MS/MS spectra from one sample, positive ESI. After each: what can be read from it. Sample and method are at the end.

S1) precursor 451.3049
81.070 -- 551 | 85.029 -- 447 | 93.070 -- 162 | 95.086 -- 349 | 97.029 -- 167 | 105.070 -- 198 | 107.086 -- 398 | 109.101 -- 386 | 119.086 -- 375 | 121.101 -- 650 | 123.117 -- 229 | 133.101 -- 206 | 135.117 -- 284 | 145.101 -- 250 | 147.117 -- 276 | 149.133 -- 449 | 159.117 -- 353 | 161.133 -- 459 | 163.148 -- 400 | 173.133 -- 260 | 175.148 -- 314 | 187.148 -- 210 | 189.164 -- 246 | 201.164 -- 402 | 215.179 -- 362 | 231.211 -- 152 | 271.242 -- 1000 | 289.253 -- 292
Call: Best ion formula, uncertain: C26H43O6+. RT 11.1 min.

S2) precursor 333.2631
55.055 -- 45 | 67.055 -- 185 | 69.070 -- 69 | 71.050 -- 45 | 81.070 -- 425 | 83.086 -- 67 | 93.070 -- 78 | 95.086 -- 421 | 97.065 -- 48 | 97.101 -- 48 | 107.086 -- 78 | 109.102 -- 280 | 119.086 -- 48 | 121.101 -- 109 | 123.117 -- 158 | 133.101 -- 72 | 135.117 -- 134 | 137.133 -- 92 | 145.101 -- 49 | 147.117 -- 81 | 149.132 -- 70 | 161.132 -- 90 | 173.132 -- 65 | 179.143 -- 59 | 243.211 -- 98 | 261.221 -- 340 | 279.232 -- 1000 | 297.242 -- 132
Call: Level 3: related to the [M+H]+ ion of 13,14-dihydro Prostaglandin F1-alpha, CCCCCC(O)CCC1C(O)CC(O)C1CCCCCCC(=O)O, with -C2H2 (-26.0157 Da). Ion C18H37O5+, neutral C18H36O5. Suggests C2H2 fewer. The scaffold is a hypothesis. RT 11.0 min.

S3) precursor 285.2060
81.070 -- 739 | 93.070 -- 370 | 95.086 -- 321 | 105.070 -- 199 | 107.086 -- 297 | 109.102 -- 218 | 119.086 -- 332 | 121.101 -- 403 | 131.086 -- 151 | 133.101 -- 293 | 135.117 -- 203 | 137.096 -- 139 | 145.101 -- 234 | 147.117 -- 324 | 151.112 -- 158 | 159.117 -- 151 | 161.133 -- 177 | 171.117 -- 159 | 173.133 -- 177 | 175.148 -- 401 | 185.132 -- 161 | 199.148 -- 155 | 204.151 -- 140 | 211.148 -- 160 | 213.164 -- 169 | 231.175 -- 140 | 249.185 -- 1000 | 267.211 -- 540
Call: The ion is C16H29O4+. RT 11.2 min.

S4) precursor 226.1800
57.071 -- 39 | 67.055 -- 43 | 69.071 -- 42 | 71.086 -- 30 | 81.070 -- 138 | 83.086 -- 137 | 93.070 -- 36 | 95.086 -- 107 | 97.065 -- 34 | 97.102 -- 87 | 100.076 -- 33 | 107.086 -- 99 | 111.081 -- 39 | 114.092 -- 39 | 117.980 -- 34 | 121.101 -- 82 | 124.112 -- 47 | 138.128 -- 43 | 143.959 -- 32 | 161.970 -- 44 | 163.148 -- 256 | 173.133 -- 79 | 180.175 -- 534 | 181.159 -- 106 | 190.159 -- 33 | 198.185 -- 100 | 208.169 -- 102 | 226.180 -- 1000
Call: The ion is C13H24NO2+. RT 11.1 min.
Structure candidates, most likely first: 0.09 13-amino-13-oxotridecanoic acid, NC(=O)CCCCCCCCCCCC(=O)O as [M+H-H2O]+ (in silico) | 0.03 azacyclotetradecane-2,14-dione, O=C1CCCCCCCCCCCC(=O)N1 as [M+H]+ | 0.03 12-(methylamino)-12-oxododecanoic acid, CNC(=O)CCCCCCCCCCC(=O)O as [M+H-H2O]+ | 0.85 none of these

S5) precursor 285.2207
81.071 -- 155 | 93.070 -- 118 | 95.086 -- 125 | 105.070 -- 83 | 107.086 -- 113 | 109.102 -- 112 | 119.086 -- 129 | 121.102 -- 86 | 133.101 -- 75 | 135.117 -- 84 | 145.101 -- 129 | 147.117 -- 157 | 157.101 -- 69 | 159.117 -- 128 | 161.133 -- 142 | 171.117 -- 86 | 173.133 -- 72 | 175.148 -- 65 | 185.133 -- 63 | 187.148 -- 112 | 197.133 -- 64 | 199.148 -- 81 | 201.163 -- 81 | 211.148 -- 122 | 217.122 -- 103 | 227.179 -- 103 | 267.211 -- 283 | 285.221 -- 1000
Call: The ion is C20H29O+. RT 11.1 min.

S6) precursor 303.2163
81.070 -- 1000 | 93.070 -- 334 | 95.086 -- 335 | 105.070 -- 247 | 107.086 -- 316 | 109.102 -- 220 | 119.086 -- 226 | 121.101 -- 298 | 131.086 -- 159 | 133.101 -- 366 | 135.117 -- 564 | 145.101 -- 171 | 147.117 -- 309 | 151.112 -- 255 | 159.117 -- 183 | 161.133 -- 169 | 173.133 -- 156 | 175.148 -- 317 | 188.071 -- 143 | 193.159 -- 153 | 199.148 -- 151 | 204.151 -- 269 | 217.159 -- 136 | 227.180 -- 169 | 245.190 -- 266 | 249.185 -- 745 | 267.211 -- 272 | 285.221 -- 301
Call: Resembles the [M+H]+ spectrum of Lagochilin (CC1CCC2C(C)(CO)C(O)CCC2(C)C12CCC(CO)(CCO)O2, m/z 357.2636); the precursor differs by -C4H6. That gives C16H30O5 ([M+H]+). Treat the relationship as a lead only. RT 11.1 min.

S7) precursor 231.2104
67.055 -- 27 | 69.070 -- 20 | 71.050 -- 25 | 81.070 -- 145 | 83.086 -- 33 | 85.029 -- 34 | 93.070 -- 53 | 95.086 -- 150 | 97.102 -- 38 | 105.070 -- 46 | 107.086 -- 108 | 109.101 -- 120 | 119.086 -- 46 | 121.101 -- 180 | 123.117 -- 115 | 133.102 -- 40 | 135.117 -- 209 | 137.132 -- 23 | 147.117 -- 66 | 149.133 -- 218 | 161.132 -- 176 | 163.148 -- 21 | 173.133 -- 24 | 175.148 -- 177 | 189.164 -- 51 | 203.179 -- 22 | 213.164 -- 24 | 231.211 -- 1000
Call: The ion is C17H27+. Possibly an in-source product of S1. RT 11.0 min.

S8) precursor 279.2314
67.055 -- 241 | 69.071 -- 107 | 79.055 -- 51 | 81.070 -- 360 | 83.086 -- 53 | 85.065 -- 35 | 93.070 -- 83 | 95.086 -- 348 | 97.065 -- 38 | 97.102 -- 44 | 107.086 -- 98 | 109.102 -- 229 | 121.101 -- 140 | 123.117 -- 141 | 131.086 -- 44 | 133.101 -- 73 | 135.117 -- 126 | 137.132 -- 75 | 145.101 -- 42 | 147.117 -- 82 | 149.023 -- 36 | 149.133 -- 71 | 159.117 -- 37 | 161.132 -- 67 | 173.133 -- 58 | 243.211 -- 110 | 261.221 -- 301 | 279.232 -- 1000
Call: The ion is C18H31O2+. Likely class: Fatty Acyls. May be an in-source fragment of S2. RT 11.0 min.

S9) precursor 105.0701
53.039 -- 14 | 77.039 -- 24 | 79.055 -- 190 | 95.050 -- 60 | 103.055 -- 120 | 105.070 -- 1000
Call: The ion is C8H9+. RT 11.0 min.

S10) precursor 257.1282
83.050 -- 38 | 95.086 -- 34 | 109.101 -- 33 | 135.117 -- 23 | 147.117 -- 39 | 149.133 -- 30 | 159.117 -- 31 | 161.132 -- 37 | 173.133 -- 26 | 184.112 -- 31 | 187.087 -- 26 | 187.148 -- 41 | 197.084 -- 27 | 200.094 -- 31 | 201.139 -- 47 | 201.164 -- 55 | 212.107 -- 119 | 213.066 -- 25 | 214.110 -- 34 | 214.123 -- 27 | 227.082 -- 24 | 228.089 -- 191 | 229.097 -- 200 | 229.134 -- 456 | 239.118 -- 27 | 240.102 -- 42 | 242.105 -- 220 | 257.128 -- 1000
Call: The ion is C15H17N2O2+. RT 11.1 min.

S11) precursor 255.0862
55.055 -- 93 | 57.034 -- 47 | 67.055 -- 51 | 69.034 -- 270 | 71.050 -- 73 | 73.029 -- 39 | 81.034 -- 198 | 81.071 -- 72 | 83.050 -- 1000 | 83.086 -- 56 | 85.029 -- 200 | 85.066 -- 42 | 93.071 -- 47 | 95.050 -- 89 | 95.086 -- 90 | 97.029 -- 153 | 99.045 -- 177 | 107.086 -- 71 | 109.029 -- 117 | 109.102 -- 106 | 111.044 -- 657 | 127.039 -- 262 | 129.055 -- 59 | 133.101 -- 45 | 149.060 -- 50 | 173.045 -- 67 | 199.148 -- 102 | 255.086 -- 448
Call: The ion is C12H15O6+. RT 11.1 min.

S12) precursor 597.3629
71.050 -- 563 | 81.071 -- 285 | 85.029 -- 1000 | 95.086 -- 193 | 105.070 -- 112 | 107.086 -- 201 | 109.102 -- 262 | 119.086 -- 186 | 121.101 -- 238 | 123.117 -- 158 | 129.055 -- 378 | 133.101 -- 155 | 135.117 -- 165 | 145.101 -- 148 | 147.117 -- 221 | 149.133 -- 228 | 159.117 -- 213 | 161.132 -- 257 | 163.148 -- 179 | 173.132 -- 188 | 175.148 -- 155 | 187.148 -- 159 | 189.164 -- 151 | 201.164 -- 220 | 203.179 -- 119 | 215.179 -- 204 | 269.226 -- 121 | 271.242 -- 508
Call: The ion is C32H53O10+. RT 11.1 min.

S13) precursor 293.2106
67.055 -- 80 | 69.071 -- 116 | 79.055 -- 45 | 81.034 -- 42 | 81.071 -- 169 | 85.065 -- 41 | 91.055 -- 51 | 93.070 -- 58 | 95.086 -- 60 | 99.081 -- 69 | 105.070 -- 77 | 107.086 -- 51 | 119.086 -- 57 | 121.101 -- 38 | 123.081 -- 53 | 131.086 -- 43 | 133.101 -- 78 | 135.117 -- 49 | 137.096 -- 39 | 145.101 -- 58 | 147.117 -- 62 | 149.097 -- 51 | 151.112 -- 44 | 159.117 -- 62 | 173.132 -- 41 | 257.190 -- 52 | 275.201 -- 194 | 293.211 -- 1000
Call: The ion is C18H29O3+. RT 11.2 min.

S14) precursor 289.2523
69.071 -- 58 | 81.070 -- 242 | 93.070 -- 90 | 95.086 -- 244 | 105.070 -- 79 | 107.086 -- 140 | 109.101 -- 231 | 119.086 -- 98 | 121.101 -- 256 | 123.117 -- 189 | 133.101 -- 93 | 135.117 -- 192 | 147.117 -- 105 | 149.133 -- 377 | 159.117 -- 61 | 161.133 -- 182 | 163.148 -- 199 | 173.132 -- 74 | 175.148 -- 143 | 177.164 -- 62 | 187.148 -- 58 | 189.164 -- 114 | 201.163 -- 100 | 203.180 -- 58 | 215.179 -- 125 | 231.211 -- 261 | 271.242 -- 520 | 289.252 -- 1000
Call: The ion is C20H33O+. Likely class: Prenol lipids. RT 11.0 min.

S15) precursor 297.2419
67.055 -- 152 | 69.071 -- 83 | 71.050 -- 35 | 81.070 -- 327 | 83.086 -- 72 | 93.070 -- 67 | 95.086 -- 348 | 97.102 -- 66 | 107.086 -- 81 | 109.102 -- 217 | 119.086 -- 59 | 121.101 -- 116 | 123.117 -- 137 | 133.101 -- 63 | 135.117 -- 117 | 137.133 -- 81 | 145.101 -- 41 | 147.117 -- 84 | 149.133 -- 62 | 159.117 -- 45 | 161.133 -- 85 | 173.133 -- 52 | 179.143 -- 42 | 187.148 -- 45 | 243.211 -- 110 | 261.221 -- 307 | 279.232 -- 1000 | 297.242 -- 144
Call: The ion is C18H33O3+. RT 11.0 min.

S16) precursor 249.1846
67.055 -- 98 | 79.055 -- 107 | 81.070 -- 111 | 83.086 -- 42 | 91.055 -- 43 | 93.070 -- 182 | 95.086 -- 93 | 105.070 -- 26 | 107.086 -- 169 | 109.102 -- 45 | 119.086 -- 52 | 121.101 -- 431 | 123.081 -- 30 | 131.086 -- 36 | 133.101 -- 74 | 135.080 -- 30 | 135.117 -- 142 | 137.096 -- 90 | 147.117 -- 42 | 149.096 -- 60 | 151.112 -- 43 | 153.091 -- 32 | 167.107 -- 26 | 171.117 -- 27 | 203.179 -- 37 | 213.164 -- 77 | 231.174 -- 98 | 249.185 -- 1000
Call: The ion is C16H25O2+. RT 11.1 min.

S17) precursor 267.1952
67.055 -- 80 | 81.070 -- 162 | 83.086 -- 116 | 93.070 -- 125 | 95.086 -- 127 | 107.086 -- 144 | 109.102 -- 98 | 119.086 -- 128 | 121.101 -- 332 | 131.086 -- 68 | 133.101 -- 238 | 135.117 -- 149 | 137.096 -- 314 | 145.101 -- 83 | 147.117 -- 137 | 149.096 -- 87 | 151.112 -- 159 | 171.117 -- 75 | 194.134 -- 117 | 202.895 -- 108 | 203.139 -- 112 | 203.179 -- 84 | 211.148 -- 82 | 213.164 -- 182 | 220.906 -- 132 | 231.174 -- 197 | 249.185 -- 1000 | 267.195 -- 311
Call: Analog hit: FA 18:2;O3 | [M+H-2H2O]+ | delta -26.0157 | -C2H2. Ion formula C16H27O3+. The link is tentative. RT 11.1 min.

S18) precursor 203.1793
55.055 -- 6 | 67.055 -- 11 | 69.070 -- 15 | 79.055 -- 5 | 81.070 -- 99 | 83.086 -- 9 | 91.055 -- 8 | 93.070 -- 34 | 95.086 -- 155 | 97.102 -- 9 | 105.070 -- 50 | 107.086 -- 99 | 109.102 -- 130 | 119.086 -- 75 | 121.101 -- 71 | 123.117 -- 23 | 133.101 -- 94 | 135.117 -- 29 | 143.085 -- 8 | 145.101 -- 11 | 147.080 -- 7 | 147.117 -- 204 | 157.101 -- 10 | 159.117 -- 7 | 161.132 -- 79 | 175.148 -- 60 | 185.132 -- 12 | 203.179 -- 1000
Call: The ion is C15H23+. RT 11.0 min.

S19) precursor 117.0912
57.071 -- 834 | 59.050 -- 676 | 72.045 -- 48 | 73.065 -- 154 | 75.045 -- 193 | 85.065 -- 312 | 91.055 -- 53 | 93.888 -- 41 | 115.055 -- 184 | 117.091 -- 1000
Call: The ion is C6H13O2+. RT 11.1 min.

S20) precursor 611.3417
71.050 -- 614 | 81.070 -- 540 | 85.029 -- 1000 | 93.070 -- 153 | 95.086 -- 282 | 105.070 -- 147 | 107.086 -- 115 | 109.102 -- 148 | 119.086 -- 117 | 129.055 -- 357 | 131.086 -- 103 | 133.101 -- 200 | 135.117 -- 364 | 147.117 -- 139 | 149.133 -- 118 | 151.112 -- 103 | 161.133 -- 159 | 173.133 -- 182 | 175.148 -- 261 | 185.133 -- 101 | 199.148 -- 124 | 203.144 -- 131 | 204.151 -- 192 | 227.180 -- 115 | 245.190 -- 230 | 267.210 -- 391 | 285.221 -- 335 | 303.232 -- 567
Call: The ion is C32H51O11+. RT 11.2 min.

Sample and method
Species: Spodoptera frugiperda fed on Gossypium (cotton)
Acquired on: Q Exactive
Preparation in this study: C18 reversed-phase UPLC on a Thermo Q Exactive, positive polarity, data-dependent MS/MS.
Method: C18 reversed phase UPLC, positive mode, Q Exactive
Material: larval faeces
Project: Massive Cotton pos gutcontent faeces
